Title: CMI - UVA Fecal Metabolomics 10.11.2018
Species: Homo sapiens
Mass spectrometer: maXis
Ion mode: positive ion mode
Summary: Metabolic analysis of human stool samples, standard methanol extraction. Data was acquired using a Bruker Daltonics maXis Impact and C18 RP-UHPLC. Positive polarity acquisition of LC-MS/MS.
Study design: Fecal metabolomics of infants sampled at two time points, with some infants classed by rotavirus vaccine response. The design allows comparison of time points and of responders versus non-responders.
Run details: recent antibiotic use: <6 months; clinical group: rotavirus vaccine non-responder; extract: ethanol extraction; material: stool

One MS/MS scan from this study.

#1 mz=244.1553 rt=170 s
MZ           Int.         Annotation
82.0645      2133         C5H8N+ (C7H14O4 lost)
83.0486      1561         C5H7O+ (C7H15NO3 lost)
99.0432      1589
101.0601     1371         C5H9O2+ (C7H13NO2 lost)
123.0821     1299
136.1001     1366
140.1074     1326         C8H14NO+ (C4H8O3 lost)
156.1032     10000        C8H14NO2+ (C4H8O2 lost)
207.1364     1354
244.1557     2651         precursor
Annotation: Composition C12H22NO4+; not identified further.
